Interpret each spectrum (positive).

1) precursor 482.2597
strong (>30%): 93.0703 [C7H9+] 135.1168 [C10H15+]
medium (5-30%): 81.0704 [C6H9+] 87.0445 [C4H7O2+] 97.0288 [C5H5O2+] 107.0857 [C8H11+] 115.0390 [C5H7O3+] 133.0495 [C5H9O4+] 137.1323 [C10H17+]
weak (<5%): 153.1276 [C10H17O+]
What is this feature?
Ion C21H40NO11+, likely [M+NH4]+ of C21H36O11; structure open. RT 4.2 min.

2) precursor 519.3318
strong (>30%): 265.1430 [C15H21O4+] 473.3255 [C29H45O5+ (CH2O2 lost)] 519.3311 [C30H47O7+ precursor]
medium (5-30%): 187.1478 [C14H19+] 201.1272 [C14H17O+] 219.1378 [C14H19O2+] 247.1323 [C15H19O3+] 455.3149 [C29H43O4+ (CH2O2 + H2O lost)]
weak (<5%): 159.1166 [C12H15+] 185.1324 [C14H17+] 329.1009 501.3199 [C30H45O6+ (H2O lost)]
Best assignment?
Ion formula C30H47O7+; adduct and structure open. RT 4.2 min.

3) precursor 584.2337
strong (>30%): 131.0491 [C9H7O+] 163.0752 [C10H11O2+]
medium (5-30%): 233.0804 [C13H13O4+]
weak (<5%): 251.0911 [C13H15O5+] 263.0910 [C14H15O5+]
What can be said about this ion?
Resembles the [M+NH4]+ spectrum of 8-Hydroxypinoresinol 4'-glucoside (COc1cc(C2OCC3C(c4ccc(OC5OC(CO)C(O)C(O)C5O)c(OC)c4)OCC23O)ccc1O, m/z 554.2232); the precursor differs by +CH2O. That gives C27H34O13 ([M+NH4]+). RT 4.2 min.

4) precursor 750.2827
strong (>30%): 165.0544 [C9H9O3+]
medium (5-30%): 131.0492 [C9H7O+] 151.0388 [C8H7O3+] 163.0751 [C10H11O2+] 193.0495 [C10H9O4+] 207.0650 [C11H11O4+] 225.0753 [C11H13O5+] 295.0805 [C14H15O7+] 317.1015 [C17H17O6+] 369.1179 [C17H21O9+]
Annotation?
Ion C32H48NO19+, likely [M+NH4]+ of C32H44O19; structure open. Likely class: Prenol lipids. RT 4.2 min.

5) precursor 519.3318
strong (>30%): 265.1430 [C15H21O4+] 473.3256 [C29H45O5+ (CH2O2 lost)] 519.3307 [C30H47O7+ precursor]
medium (5-30%): 159.1167 [C12H15+] 185.1322 [C14H17+] 187.1479 [C14H19+] 201.1272 [C14H17O+] 203.1428 [C14H19O+] 219.1377 [C14H19O2+] 247.1324 [C15H19O3+] 455.3149 [C29H43O4+ (CH2O2 + H2O lost)] 501.3203 [C30H45O6+ (H2O lost)]
weak (<5%): 145.1010 [C11H13+] 173.1322 [C13H17+] 419.2931 [C29H39O2+] 437.3033 [C29H41O3+ (CH6O4 lost)]
What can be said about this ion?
Ion formula C30H47O7+; adduct and structure open. RT 4.2 min.

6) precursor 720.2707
strong (>30%): 165.0545 [C9H9O3+]
medium (5-30%): 137.0596 151.0389 [C8H7O3+] 193.0495 [C10H9O4+] 207.0649 [C11H11O4+] 225.0753 [C11H13O5+]
Best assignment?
[M+NH4]+ of C31H42O18. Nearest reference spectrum Neonuezhenide, CC=C1C(OC2OC(CO)C(O)C(O)C2O)OC=C(C(=O)OC)C1CC(=O)OCC1OC(OCCc2ccc(O)c(O)c2)C(O)C(O)C1O; the fit is partial, so an isomer is as likely. RT 4.1 min.

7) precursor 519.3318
strong (>30%): 265.1430 [C15H21O4+] 455.3151 [C29H43O4+ (CH2O2 + H2O lost)] 473.3257 [C29H45O5+ (CH2O2 lost)] 519.3314 [C30H47O7+ precursor]
medium (5-30%): 137.0595 [C8H9O2+] 145.1017 [C11H13+] 151.0387 [C8H7O3+] 159.1169 [C12H15+] 165.0542 [C9H9O3+] 173.1325 [C13H17+] 185.1321 [C14H17+] 187.1480 [C14H19+] 201.1272 [C14H17O+] 203.1429 [C14H19O+] 207.1378 [C13H19O2+] 219.1374 [C14H19O2+] 247.1315 [C15H19O3+] 357.1328 419.2948 [C29H39O2+] 437.3051 [C29H41O3+ (CH6O4 lost)] 457.3304 [C29H45O4+ (CH2O3 lost)] 501.3195 [C30H45O6+ (H2O lost)]
Best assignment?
Ion formula C30H47O7+; adduct and structure open. RT 4.2 min.

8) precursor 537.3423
strong (>30%): 265.1430 [C15H21O4+] 473.3254 [C29H45O5+ (CH2O2 + H2O lost)] 519.3311 [C30H47O7+ (H2O lost)]
medium (5-30%): 137.0595 [C8H9O2+] 201.1274 [C14H17O+] 205.0857 [C12H13O3+] 219.1377 [C14H19O2+] 455.3142 [C29H43O4+ (CH6O4 lost)]
weak (<5%): 151.0388 [C8H7O3+] 187.1481 [C14H19+] 357.1305
What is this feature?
Ion formula C30H49O8+; adduct and structure open. RT 4.2 min.

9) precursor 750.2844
strong (>30%): 165.0544 [C9H9O3+]
medium (5-30%): 131.0491 [C9H7O+] 151.0388 [C8H7O3+] 163.0751 [C10H11O2+] 193.0494 [C10H9O4+] 207.0650 [C11H11O4+] 225.0753 [C11H13O5+] 295.0802 [C14H15O7+] 317.1017 [C17H17O6+]
weak (<5%): 369.1170 [C17H21O9+]
Best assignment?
Ion C32H48NO19+, likely [M+NH4]+ of C32H44O19; structure open. RT 4.2 min.

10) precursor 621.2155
strong (>30%): 621.2144 [C28H38NaO14+ precursor]
medium (5-30%): 205.0469 [C9H10NaO4+] 232.0705 [C11H13NaO4+•] 249.0729 [C11H14NaO5+] 381.1149 [C16H22NaO9+] 395.1311 [C17H24NaO9+] 459.1620 [C22H28NaO9+]
weak (<5%): 163.0381 [C9H7O3+] 393.1149 [C17H22NaO9+] 411.1263 575.1446 591.2054 [C27H36NaO13+ (CH2O lost)]
Best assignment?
Ion C28H38NaO14+, likely [M+Na]+ of C28H38O14; structure open. Likely class: Lignan glycosides. RT 4.1 min.
Ranked candidates for C28H38O14 [M+Na]+: COc1cc(C=CCO)cc(OC)c1OC(CO)C(O)c1cc(OC)c(OC2OC(CO)C(O)C(O)C2O)c(OC)c1 (0.44); COc1cc(C(O)C(COC2OC(CO)C(O)C(O)C2O)Oc2c(OC)cc(CC=CO)cc2OC)cc(OC)c1O (0.04); COc1cc(OC(CO)C(O)c2cc(OC)c(OC3OC(CO)C(O)C(O)C3O)c(OC)c2)c(OC)cc1C=CCO (0.04); none of these (0.48)

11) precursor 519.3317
strong (>30%): 225.1479 [C13H21O3+] 265.1429 [C15H21O4+] 455.3150 [C29H43O4+ (CH2O2 + H2O lost)] 501.3202 [C30H45O6+ (H2O lost)] 519.3311 [C30H47O7+ precursor]
medium (5-30%): 85.0288 [C4H5O2+] 97.0287 [C5H5O2+] 115.0391 [C5H7O3+] 133.0495 [C5H9O4+] 137.0595 [C8H9O2+] 159.1167 [C12H15+] 175.1484 [C13H19+] 179.1427 [C12H19O+] 201.1277 [C14H17O+] 207.1375 [C13H19O2+] 219.1373 [C14H19O2+] 247.1337 [C15H19O3+] 401.2827 [C29H37O+] 419.2944 [C29H39O2+] 437.3036 [C29H41O3+ (CH6O4 lost)] 473.3252 [C29H45O5+ (CH2O2 lost)] 483.3074
Which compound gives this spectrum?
Ion formula C30H47O7+; adduct and structure open. RT 4.1 min.

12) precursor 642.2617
strong (>30%): 163.0387 [C9H7O3+] 165.0545 [C9H9O3+] 225.0754 [C11H13O5+]
medium (5-30%): 71.0496 [C4H7O+] 85.0288 [C4H5O2+] 129.0546 [C6H9O3+] 147.0439 [C9H7O2+] 151.0389 [C8H7O3+] 193.0494 [C10H9O4+] 207.0652 [C11H11O4+] 211.0603 [C10H11O5+] 325.0913 [C15H17O8+]
weak (<5%): 355.1021 387.1269 [C17H23O10+]
Which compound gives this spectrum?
Ion C26H44NO17+, likely [M+NH4]+ of C26H40O17; structure open. RT 4.2 min.

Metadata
Sample origin: Fraxinus pennsylvanica
Mass spectrometer: Orbitrap Fusion
Study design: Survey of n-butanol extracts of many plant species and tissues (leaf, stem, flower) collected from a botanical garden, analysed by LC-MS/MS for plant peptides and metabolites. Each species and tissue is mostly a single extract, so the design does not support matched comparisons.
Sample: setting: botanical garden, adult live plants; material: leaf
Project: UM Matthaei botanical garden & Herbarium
Tags: Plant peptides
